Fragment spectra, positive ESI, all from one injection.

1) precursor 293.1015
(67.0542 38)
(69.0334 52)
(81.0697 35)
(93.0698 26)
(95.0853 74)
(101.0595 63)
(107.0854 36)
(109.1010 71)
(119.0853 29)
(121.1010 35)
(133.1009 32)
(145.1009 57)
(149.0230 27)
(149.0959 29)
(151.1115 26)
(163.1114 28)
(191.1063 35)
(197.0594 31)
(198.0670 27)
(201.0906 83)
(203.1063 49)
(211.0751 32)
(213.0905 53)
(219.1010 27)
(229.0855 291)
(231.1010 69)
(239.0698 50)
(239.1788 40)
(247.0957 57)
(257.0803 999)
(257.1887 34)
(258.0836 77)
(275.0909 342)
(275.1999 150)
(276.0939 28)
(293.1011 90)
C15H16O6, [M+H]+: Altenuene or an isomer (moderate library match). c1c(OC)cc(O)c2c1C1=CC(O)C(O)CC1(C)OC2=O. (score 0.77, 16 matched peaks). Retention 242 s.
Fragment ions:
- m/z 293.1011 C15H17O6+ (precursor)
- m/z 275.0909 C15H15O5+ loss of H2O
- m/z 257.0803 C15H13O4+ loss of 2 H2O
- m/z 247.0957 C14H15O4+ loss of CH2O2
- m/z 239.0698 C15H11O3+ loss of 3 H2O
- m/z 231.1010 C14H15O3+ loss of CH2O3
- m/z 229.0855 C14H13O3+ loss of CH2O2 + H2O
- m/z 219.1010 C13H15O3+ loss of C2H2O3
- m/z 213.0905 C14H13O2+ loss of CH4O4
- m/z 211.0751 C14H11O2+ loss of CH6O4
- m/z 203.1063 C13H15O2+ loss of C2H2O4
- m/z 201.0906 C13H13O2+ loss of C2H4O4
- m/z 197.0594 C13H9O2+ loss of C2H8O4
- m/z 191.1063 C12H15O2+ loss of C3H2O4

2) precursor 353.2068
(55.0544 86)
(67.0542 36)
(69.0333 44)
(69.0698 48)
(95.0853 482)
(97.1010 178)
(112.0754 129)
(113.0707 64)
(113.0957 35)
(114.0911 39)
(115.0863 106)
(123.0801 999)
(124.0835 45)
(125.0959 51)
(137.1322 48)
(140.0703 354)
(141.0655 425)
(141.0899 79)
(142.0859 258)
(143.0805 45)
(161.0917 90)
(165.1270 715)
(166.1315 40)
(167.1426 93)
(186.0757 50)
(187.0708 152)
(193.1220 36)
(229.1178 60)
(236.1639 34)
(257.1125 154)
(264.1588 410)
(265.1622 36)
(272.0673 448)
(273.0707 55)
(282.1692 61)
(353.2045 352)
Composition C18H29N2O5+; not identified further. Confidence 0.93. Retention 242 s.
Fragment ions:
- m/z 353.2045 C18H29N2O5+ (precursor)
- m/z 282.1692 C15H24NO4+ loss of C3H5NO
- m/z 264.1588 C15H22NO3+ loss of C3H7NO2
- m/z 257.1125 C11H17N2O5+ loss of C7H12
- m/z 229.1178 C10H17N2O4+ loss of C8H12O
- m/z 187.0708 C7H11N2O4+ loss of C11H18O
- m/z 186.0757 C8H12NO4+ loss of C10H17NO
- m/z 167.1426 C11H19O+ loss of C7H10N2O4
- m/z 165.1270 C11H17O+ loss of C7H12N2O4
- m/z 161.0917 C6H13N2O3+ loss of C12H16O2
- m/z 143.0805 C6H11N2O2+
- m/z 142.0859 C7H12NO2+
- m/z 141.0899 C8H13O2+
- m/z 141.0655 C6H9N2O2+
- m/z 140.0703 C7H10NO2+
- m/z 137.1322 C10H17+
- m/z 125.0959 C8H13O+
- m/z 123.0801 C8H11O+
- m/z 115.0863 C5H11N2O+
- m/z 113.0707 C5H9N2O+
- m/z 112.0754 C6H10NO+
- m/z 97.1010 C7H13+
- m/z 95.0853 C7H11+
- m/z 69.0698 C5H9+
- m/z 69.0333 C4H5O+
- m/z 55.0544 C4H7+

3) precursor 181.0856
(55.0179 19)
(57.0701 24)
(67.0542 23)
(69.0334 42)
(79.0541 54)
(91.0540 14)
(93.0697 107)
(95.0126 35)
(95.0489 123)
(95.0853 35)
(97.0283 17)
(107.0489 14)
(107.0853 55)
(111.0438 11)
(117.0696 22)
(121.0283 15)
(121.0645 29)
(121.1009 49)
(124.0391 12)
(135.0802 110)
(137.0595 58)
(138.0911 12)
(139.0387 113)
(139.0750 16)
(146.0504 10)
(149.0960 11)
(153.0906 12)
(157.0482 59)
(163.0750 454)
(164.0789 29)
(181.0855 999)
Composition C10H13O3+; not identified further. Confidence 1.00. Retention 243 s.
Fragment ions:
- m/z 181.0855 C10H13O3+ (precursor)
- m/z 163.0750 C10H11O2+ loss of H2O
- m/z 139.0387 C7H7O3+ loss of C3H6
- m/z 137.0595 C8H9O2+ loss of C2H4O
- m/z 135.0802 C9H11O+ loss of CH2O2
- m/z 121.0645 C8H9O+ loss of C2H4O2
- m/z 117.0696 C9H9+ loss of CH2O2 + H2O
- m/z 107.0853 C8H11+ loss of C2H2O3
- m/z 95.0853 C7H11+ loss of C3H2O3
- m/z 95.0489 C6H7O+ loss of C4H6O2
- m/z 95.0126 C5H3O2+ loss of C5H10O
- m/z 93.0697 C7H9+ loss of C3H4O3
- m/z 79.0541 C6H7+ loss of C4H6O3
- m/z 69.0334 C4H5O+ loss of C6H8O2
- m/z 67.0542 C5H7+ loss of C5H6O3
- m/z 57.0701 C4H9+ loss of C6H4O3
- m/z 55.0179 C3H3O+ loss of C7H10O2

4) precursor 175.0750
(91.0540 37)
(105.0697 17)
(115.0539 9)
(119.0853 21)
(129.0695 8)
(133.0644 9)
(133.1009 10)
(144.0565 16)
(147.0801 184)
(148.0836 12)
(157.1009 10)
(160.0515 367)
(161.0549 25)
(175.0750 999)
Composition C11H11O2+; not identified further. Confidence 1.00. Retention 244 s.
Candidates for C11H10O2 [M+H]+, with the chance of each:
- 4-Methoxy-1-naphthol, COc1ccc(O)c2ccccc12 (37%)
- 8-Methoxynaphthalene-1-ol, COc1cccc2cccc(O)c12 (6%)
- 5-methoxynaphthalen-1-ol, COc1cccc2c(O)cccc12 (6%)
- not listed (51%)
Fragment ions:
- m/z 175.0750 C11H11O2+ (precursor)
- m/z 160.0515 C10H8O2+•
- m/z 147.0801 C10H11O+ loss of CO
- m/z 119.0853 C9H11+ loss of C2O2
- m/z 105.0697 C8H9+ loss of C3H2O2
- m/z 91.0540 C7H7+ loss of C4H4O2

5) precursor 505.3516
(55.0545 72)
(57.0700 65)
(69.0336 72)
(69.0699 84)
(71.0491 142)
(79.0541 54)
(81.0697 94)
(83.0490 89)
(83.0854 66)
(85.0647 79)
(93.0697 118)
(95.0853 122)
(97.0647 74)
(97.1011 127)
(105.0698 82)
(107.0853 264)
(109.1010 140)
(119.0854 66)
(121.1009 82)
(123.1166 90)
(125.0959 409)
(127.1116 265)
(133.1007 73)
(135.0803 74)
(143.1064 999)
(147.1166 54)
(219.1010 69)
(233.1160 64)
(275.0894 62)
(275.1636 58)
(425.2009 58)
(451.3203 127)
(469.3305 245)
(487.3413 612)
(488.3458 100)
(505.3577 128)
Level 3: related to the [M+H-H2O]+ ion of Cycloastragenol, CC(C)(O)C1CCC(C)(C2C(O)CC3(C)C4CC(O)C5C(C)(C)C(O)CCC56CC46CCC23C)O1, with +O2 (+31.9898 Da). (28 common, 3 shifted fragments) Ion formula C30H49O6+. The link is tentative. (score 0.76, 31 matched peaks). Retention 244 s.
Fragment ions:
- m/z 469.3305 C30H45O4+ loss of 2 H2O
- m/z 451.3203 C30H43O3+ loss of 3 H2O
- m/z 147.1166 C11H15+
- m/z 143.1064 C8H15O2+
- m/z 133.1007 C10H13+
- m/z 127.1116 C8H15O+
- m/z 125.0959 C8H13O+
- m/z 123.1166 C9H15+
- m/z 119.0854 C9H11+
- m/z 109.1010 C8H13+
- m/z 107.0853 C8H11+
- m/z 105.0698 C8H9+
- m/z 97.1011 C7H13+
- m/z 95.0853 C7H11+
- m/z 93.0697 C7H9+
- m/z 85.0647 C5H9O+
- m/z 83.0854 C6H11+
- m/z 81.0697 C6H9+
- m/z 79.0541 C6H7+
- m/z 71.0491 C4H7O+
- m/z 69.0699 C5H9+
- m/z 69.0336 C4H5O+
- m/z 57.0700 C4H9+
- m/z 55.0545 C4H7+

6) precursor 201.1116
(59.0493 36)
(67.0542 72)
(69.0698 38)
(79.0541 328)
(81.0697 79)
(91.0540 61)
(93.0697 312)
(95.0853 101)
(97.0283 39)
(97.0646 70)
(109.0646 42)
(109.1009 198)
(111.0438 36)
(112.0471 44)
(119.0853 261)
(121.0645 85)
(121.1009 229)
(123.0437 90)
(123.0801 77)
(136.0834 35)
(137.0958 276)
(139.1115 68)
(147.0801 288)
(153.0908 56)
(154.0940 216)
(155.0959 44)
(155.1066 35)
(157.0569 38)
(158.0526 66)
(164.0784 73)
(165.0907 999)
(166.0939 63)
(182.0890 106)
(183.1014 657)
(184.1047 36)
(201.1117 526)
Composition C10H17O4+; not identified further. Confidence 1.00. Retention 244 s.
Fragment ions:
- m/z 201.1117 C10H17O4+ (precursor)
- m/z 183.1014 C10H15O3+ loss of H2O
- m/z 165.0907 C10H13O2+ loss of 2 H2O
- m/z 153.0908 C9H13O2+ loss of CH4O2
- m/z 147.0801 C10H11O+ loss of 3 H2O
- m/z 139.1115 C9H15O+ loss of CH2O3
- m/z 137.0958 C9H13O+ loss of CH2O2 + H2O
- m/z 123.0801 C8H11O+ loss of C2H6O3
- m/z 123.0437 C7H7O2+ loss of C3H10O2
- m/z 121.0645 C8H9O+ loss of C2H8O3
- m/z 119.0853 C9H11+ loss of CH6O4
- m/z 109.1009 C8H13+ loss of C2H4O4
- m/z 109.0646 C7H9O+ loss of C3H8O3
- m/z 97.0646 C6H9O+ loss of C4H8O3
- m/z 95.0853 C7H11+ loss of C3H6O4
- m/z 93.0697 C7H9+ loss of C3H8O4
- m/z 91.0540 C7H7+ loss of C3H10O4
- m/z 81.0697 C6H9+ loss of C4H8O4
- m/z 79.0541 C6H7+ loss of C4H10O4
- m/z 67.0542 C5H7+ loss of C5H10O4

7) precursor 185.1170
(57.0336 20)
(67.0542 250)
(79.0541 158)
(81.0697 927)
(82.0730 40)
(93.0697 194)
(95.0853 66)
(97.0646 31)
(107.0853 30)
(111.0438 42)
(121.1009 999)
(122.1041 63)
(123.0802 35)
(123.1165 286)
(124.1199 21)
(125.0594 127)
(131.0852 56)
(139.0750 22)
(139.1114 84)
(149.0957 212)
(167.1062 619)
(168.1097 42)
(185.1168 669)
Composition C10H17O3+; not identified further. Confidence 1.00. Retention 245 s.
Fragment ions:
- m/z 185.1168 C10H17O3+ (precursor)
- m/z 167.1062 C10H15O2+ loss of H2O
- m/z 149.0957 C10H13O+ loss of 2 H2O
- m/z 139.1114 C9H15O+ loss of CH2O2
- m/z 131.0852 C10H11+ loss of 3 H2O
- m/z 125.0594 C7H9O2+ loss of C3H8O
- m/z 123.1165 C9H15+ loss of CH2O3
- m/z 111.0438 C6H7O2+ loss of C4H10O
- m/z 95.0853 C7H11+ loss of C3H6O3
- m/z 93.0697 C7H9+ loss of C3H8O3
- m/z 81.0697 C6H9+ loss of C4H8O3
- m/z 79.0541 C6H7+ loss of C4H10O3
- m/z 67.0542 C5H7+ loss of C5H10O3

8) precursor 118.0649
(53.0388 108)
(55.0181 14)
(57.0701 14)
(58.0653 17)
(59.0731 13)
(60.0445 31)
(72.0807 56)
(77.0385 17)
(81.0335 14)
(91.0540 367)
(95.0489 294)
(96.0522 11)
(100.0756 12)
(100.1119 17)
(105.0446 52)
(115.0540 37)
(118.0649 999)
Composition C8H8N+; not identified further. Confidence 1.00. Retention 245 s.
Fragment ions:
- m/z 118.0649 C8H8N+ (precursor)
- m/z 91.0540 C7H7+ loss of HCN
- m/z 77.0385 C6H5+ loss of C2H3N
- m/z 53.0388 C4H5+ loss of C4H3N

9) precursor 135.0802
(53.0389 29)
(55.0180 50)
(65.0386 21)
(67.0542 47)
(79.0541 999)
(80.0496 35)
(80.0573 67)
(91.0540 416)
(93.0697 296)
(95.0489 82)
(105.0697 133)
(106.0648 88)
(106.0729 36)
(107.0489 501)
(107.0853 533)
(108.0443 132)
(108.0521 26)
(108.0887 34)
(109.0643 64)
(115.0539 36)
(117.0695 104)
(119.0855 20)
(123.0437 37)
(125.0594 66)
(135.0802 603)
Composition C9H11O+; not identified further. Confidence 1.00. Retention 245 s.
Fragment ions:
- m/z 135.0802 C9H11O+ (precursor)
- m/z 117.0695 C9H9+ loss of H2O
- m/z 109.0643 C7H9O+ loss of C2H2
- m/z 107.0853 C8H11+ loss of CO
- m/z 107.0489 C7H7O+ loss of C2H4
- m/z 105.0697 C8H9+ loss of CH2O
- m/z 95.0489 C6H7O+ loss of C3H4
- m/z 93.0697 C7H9+ loss of C2H2O
- m/z 91.0540 C7H7+ loss of C2H4O
- m/z 79.0541 C6H7+ loss of C3H4O
- m/z 67.0542 C5H7+ loss of C4H4O
- m/z 55.0180 C3H3O+ loss of C6H8

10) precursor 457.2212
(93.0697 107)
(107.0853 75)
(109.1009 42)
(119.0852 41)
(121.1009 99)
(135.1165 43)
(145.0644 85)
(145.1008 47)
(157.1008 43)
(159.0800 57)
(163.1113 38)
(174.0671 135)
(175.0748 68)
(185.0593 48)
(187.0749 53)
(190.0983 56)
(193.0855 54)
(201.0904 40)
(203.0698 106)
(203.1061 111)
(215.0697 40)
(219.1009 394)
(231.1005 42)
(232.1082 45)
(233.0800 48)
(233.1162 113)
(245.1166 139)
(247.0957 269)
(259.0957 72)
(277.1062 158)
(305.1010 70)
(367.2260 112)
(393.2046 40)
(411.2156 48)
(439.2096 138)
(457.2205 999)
Composition C26H33O7+; not identified further. Confidence 0.99. Retention 246 s.
Fragment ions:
- m/z 457.2205 C26H33O7+ (precursor)
- m/z 439.2096 C26H31O6+ loss of H2O
- m/z 411.2156 C25H31O5+ loss of CH2O2
- m/z 393.2046 C25H29O4+ loss of CH2O2 + H2O
- m/z 367.2260 C24H31O3+ loss of C2H2O4
- m/z 305.1010 C16H17O6+ loss of C10H16O
- m/z 277.1062 C15H17O5+ loss of C11H16O2
- m/z 259.0957 C15H15O4+ loss of C11H18O3
- m/z 247.0957 C14H15O4+
- m/z 245.1166 C15H17O3+
- m/z 233.1162 C14H17O3+
- m/z 233.0800 C13H13O4+
- m/z 232.1082 C14H16O3+•
- m/z 231.1005 C14H15O3+
- m/z 219.1009 C13H15O3+
- m/z 215.0697 C13H11O3+
- m/z 203.1061 C13H15O2+
- m/z 203.0698 C12H11O3+
- m/z 201.0904 C13H13O2+
- m/z 193.0855 C11H13O3+
- m/z 190.0983 C12H14O2+•
- m/z 187.0749 C12H11O2+
- m/z 185.0593 C12H9O2+
- m/z 175.0748 C11H11O2+
- m/z 174.0671 C11H10O2+•
- m/z 163.1113 C11H15O+
- m/z 159.0800 C11H11O+
- m/z 157.1008 C12H13+
- m/z 145.1008 C11H13+
- m/z 145.0644 C10H9O+
- m/z 135.1165 C10H15+
- m/z 119.0852 C9H11+
- m/z 109.1009 C8H13+
- m/z 107.0853 C8H11+
- m/z 93.0697 C7H9+

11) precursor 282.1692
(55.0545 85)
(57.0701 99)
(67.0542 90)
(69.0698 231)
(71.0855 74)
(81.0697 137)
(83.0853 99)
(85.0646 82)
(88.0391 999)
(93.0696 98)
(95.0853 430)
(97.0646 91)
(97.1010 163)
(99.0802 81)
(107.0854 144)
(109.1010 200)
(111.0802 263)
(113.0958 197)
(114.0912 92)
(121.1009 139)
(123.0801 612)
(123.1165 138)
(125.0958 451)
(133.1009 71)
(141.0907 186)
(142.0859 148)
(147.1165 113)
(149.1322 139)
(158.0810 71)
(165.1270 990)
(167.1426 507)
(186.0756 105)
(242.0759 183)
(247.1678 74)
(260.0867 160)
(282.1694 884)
Composition C15H24NO4+; not identified further. Class: Carboxylic acids and derivatives. Confidence 0.99. Retention 246 s.
Fragment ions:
- m/z 282.1694 C15H24NO4+ (precursor)
- m/z 186.0756 C8H12NO4+ loss of C7H12
- m/z 167.1426 C11H19O+ loss of C4H5NO3
- m/z 165.1270 C11H17O+ loss of C4H7NO3
- m/z 158.0810 C7H12NO3+ loss of C8H12O
- m/z 149.1322 C11H17+ loss of C4H7NO4
- m/z 147.1165 C11H15+ loss of C4H9NO4
- m/z 142.0859 C7H12NO2+ loss of C8H12O2
- m/z 141.0907 C8H13O2+ loss of C7H11NO2
- m/z 133.1009 C10H13+ loss of C5H11NO4
- m/z 125.0958 C8H13O+ loss of C7H11NO3
- m/z 123.1165 C9H15+ loss of C6H9NO4
- m/z 123.0801 C8H11O+ loss of C7H13NO3
- m/z 114.0912 C6H12NO+ loss of C9H12O3
- m/z 113.0958 C7H13O+ loss of C8H11NO3
- m/z 111.0802 C7H11O+ loss of C8H13NO3
- m/z 109.1010 C8H13+ loss of C7H11NO4
- m/z 107.0854 C8H11+ loss of C7H13NO4
- m/z 99.0802 C6H11O+ loss of C9H13NO3
- m/z 97.1010 C7H13+ loss of C8H11NO4
- m/z 97.0646 C6H9O+ loss of C9H15NO3
- m/z 95.0853 C7H11+ loss of C8H13NO4
- m/z 93.0696 C7H9+ loss of C8H15NO4
- m/z 88.0391 C3H6NO2+ loss of C12H18O2
- m/z 85.0646 C5H9O+ loss of C10H15NO3
- m/z 83.0853 C6H11+ loss of C9H13NO4
- m/z 81.0697 C6H9+
- m/z 71.0855 C5H11+
- m/z 69.0698 C5H9+
- m/z 67.0542 C5H7+
- m/z 57.0701 C4H9+
- m/z 55.0545 C4H7+

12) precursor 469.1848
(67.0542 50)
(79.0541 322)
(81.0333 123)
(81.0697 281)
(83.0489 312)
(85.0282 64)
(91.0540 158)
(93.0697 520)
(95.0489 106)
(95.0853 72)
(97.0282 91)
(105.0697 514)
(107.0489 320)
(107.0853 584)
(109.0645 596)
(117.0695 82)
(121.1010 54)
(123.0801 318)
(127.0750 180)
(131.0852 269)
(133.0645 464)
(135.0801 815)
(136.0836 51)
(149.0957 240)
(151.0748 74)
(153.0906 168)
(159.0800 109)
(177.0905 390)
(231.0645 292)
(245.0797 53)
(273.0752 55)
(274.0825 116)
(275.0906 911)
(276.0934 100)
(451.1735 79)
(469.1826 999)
Composition C26H29O8+; not identified further. Confidence 0.94. Retention 248 s.
Fragment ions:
- m/z 469.1826 C26H29O8+ (precursor)
- m/z 451.1735 C26H27O7+ loss of H2O
- m/z 275.0906 C15H15O5+ loss of C11H14O3
- m/z 274.0825 C15H14O5+•
- m/z 273.0752 C15H13O5+ loss of C11H16O3
- m/z 245.0797 C14H13O4+
- m/z 231.0645 C13H11O4+
- m/z 177.0905 C11H13O2+
- m/z 159.0800 C11H11O+
- m/z 153.0906 C9H13O2+
- m/z 151.0748 C9H11O2+
- m/z 149.0957 C10H13O+
- m/z 135.0801 C9H11O+
- m/z 133.0645 C9H9O+
- m/z 131.0852 C10H11+
- m/z 127.0750 C7H11O2+
- m/z 123.0801 C8H11O+
- m/z 117.0695 C9H9+
- m/z 109.0645 C7H9O+
- m/z 107.0853 C8H11+
- m/z 107.0489 C7H7O+
- m/z 105.0697 C8H9+
- m/z 97.0282 C5H5O2+
- m/z 95.0853 C7H11+
- m/z 95.0489 C6H7O+
- m/z 93.0697 C7H9+
- m/z 91.0540 C7H7+
- m/z 85.0282 C4H5O2+
- m/z 83.0489 C5H7O+
- m/z 81.0697 C6H9+
- m/z 81.0333 C5H5O+
- m/z 79.0541 C6H7+
- m/z 67.0542 C5H7+

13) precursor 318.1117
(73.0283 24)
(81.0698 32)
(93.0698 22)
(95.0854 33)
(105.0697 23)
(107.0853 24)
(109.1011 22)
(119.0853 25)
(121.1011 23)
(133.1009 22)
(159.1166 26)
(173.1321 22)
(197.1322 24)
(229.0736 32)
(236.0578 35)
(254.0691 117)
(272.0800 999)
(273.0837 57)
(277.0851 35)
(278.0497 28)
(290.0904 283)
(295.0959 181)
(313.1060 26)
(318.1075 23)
Not annotated. Retention 248 s.

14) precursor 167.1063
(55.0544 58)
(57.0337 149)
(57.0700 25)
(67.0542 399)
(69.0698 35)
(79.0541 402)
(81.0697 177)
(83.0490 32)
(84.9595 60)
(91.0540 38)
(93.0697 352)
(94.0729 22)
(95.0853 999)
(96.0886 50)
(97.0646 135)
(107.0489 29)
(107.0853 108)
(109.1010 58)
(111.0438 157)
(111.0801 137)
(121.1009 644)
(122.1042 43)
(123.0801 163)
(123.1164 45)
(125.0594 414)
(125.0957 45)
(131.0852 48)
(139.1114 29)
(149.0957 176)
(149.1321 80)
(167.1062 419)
Likely formula C10H14O2 ([M+H]+, ion C10H15O2+). Confidence 0.76. Retention 251 s.
Fragment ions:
- m/z 167.1062 C10H15O2+ (precursor)
- m/z 149.0957 C10H13O+ loss of H2O
- m/z 131.0852 C10H11+ loss of 2 H2O
- m/z 125.0957 C8H13O+ loss of C2H2O
- m/z 125.0594 C7H9O2+ loss of C3H6
- m/z 123.1164 C9H15+ loss of CO2
- m/z 123.0801 C8H11O+ loss of C2H4O
- m/z 111.0801 C7H11O+ loss of C3H4O
- m/z 111.0438 C6H7O2+ loss of C4H8
- m/z 109.1010 C8H13+ loss of C2H2O2
- m/z 107.0853 C8H11+ loss of C2H4O2
- m/z 97.0646 C6H9O+ loss of C4H6O
- m/z 95.0853 C7H11+ loss of C3H4O2
- m/z 93.0697 C7H9+ loss of C3H6O2
- m/z 81.0697 C6H9+ loss of C4H6O2
- m/z 79.0541 C6H7+ loss of C4H8O2
- m/z 67.0542 C5H7+ loss of C5H8O2
- m/z 57.0337 C3H5O+ loss of C7H10O
- m/z 55.0544 C4H7+ loss of C6H8O2

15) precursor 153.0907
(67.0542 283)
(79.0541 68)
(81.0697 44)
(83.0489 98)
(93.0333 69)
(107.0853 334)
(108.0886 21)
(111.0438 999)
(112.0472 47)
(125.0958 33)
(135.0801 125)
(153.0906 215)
Composition C9H13O2+; not identified further. Confidence 0.99. Retention 252 s.
Fragment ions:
- m/z 153.0906 C9H13O2+ (precursor)
- m/z 135.0801 C9H11O+ loss of H2O
- m/z 111.0438 C6H7O2+ loss of C3H6
- m/z 107.0853 C8H11+ loss of CH2O2
- m/z 93.0333 C6H5O+ loss of C3H8O
- m/z 83.0489 C5H7O+ loss of C4H6O
- m/z 81.0697 C6H9+ loss of C3H4O2
- m/z 79.0541 C6H7+ loss of C3H6O2
- m/z 67.0542 C5H7+ loss of C4H6O2

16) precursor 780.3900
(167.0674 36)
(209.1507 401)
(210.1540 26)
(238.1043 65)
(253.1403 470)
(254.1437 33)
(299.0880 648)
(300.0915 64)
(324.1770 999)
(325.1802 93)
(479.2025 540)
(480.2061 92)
Unassigned. Retention 252 s.

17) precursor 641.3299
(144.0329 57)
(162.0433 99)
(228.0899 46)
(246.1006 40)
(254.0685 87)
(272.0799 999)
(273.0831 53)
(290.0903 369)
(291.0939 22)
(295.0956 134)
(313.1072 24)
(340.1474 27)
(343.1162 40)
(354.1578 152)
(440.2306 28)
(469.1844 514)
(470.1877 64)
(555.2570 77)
Not annotated. Retention 252 s.

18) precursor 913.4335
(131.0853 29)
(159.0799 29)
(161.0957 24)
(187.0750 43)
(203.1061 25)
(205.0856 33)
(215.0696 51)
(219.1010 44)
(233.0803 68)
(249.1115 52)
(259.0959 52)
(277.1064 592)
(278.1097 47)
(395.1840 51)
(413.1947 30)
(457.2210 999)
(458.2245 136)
Unknown. Retention 253 s.

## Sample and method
Organism or sample type: Alternaria
Acquired on: Q Exactive
Extract: ethyl acetate
Material: fungal culture extract
Time: 3 weeks
Method: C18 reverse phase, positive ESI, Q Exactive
Dataset: Chemical and Genetic Fungal Diversity
